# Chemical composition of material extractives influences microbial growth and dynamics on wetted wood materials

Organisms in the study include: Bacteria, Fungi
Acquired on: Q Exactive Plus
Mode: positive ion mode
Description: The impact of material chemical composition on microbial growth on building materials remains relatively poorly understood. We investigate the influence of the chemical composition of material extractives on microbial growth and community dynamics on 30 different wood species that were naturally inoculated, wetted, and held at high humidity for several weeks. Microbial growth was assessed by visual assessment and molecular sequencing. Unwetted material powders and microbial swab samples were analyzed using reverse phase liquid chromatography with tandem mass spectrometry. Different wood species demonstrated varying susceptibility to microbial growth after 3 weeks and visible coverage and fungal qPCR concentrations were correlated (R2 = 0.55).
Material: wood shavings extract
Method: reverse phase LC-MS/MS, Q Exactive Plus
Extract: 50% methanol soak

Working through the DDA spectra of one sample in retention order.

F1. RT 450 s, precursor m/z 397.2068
MZ=57.034, rel=8, ann=C3H5O+; MZ=71.049, rel=39, ann=C4H7O+; MZ=83.049, rel=13, ann=C5H7O+; MZ=85.028, rel=100, ann=C4H5O2+; MZ=111.044, rel=10, ann=C6H7O2+; MZ=127.040, rel=10, ann=C6H7O3+; MZ=129.054, rel=22, ann=C6H9O3+; MZ=153.018, rel=11, ann=C7H5O4+; MZ=167.070, rel=27, ann=C9H11O3+; MZ=199.097, rel=8
C17H33O10+; most likely C17H32O10 as [M+H]+. No structure assigned. Class: Fatty Acyls. (p = 0.94).
Chance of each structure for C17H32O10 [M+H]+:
- 0.10 CCC(C)COC1OC(COC2OC(C)C(O)C(O)C2O)C(O)C(O)C1O
- 0.05 CCCC(C)OC1OC(COC2OC(C)C(O)C(O)C2O)C(O)C(O)C1O
- 0.85 not listed

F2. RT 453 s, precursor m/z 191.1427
MZ=57.070, rel=16, ann=C4H9+; MZ=59.049, rel=100, ann=C3H7O+; MZ=105.963, rel=23; MZ=107.085, rel=24, ann=C8H11+ (C5H8O lost); MZ=131.049, rel=19; MZ=149.023, rel=11; MZ=150.055, rel=70; MZ=173.132, rel=11, ann=C13H17+ (H2O lost); MZ=176.046, rel=12; MZ=191.143, rel=60, ann=C13H19O+ (precursor)
Ion formula C13H19O+; adduct and structure open. (p = 0.99)

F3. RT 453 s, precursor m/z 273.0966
MZ=95.049, rel=16, ann=C6H7O+; MZ=111.044, rel=5, ann=C6H7O2+; MZ=123.044, rel=17, ann=C7H7O2+; MZ=137.059, rel=4, ann=C8H9O2+; MZ=140.047, rel=100, ann=C7H8O3+•; MZ=155.070, rel=61, ann=C8H11O3+; MZ=181.049, rel=21, ann=C9H9O4+ (C3H8O3 lost); MZ=184.036, rel=45, ann=C8H8O5+•; MZ=195.065, rel=7, ann=C10H11O4+ (C2H6O3 lost); MZ=199.060, rel=33, ann=C9H11O5+ (C3H6O2 lost)
C12H17O7+; most likely C12H16O7 as [M+H]+. No structure assigned. (p = 0.99).
Chance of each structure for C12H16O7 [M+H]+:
- 0.13 COc1cc(C(=O)O)cc(OC)c1OCC(O)CO (in silico)
- 0.10 2,3-dihydroxypropyl 4-hydroxy-3,5-dimethoxybenzoate, COc1cc(C(=O)OCC(O)CO)cc(OC)c1O
- 0.10 COc1cc(C(=O)OC(CO)CO)cc(OC)c1O
- 0.03 COc1cc(C(=O)O)cc(OC)c1OC(CO)CO (in silico)
- 0.64 not listed

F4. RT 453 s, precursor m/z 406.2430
MZ=107.085, rel=49, ann=C8H11+; MZ=111.080, rel=31, ann=C7H11O+; MZ=127.075, rel=18, ann=C7H11O2+; MZ=133.101, rel=30, ann=C10H13+; MZ=135.117, rel=37, ann=C10H15+; MZ=151.112, rel=15, ann=C10H15O+; MZ=153.091, rel=73, ann=C9H13O2+; MZ=167.070, rel=46, ann=C9H11O3+; MZ=191.143, rel=100, ann=C13H19O+; MZ=209.153, rel=34, ann=C13H21O2+
C19H36NO8+; most likely C19H32O8 as [M+NH4]+. No structure assigned. (p = 0.97)

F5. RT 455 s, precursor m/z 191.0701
MZ=59.049, rel=23, ann=C3H7O+; MZ=105.070, rel=46, ann=C8H9+ (C3H2O3 lost); MZ=107.960, rel=30; MZ=115.054, rel=15, ann=C9H7+ (C2H4O3 lost); MZ=133.065, rel=95, ann=C9H9O+ (C2H2O2 lost); MZ=147.044, rel=6, ann=C9H7O2+ (C2H4O lost); MZ=150.055, rel=53; MZ=151.949, rel=6; MZ=161.059, rel=100, ann=C10H9O2+ (CH2O lost); MZ=177.054, rel=15, ann=C10H9O3+ (CH2 lost)
Ion formula C11H11O3+; adduct and structure open. (p = 1.00)
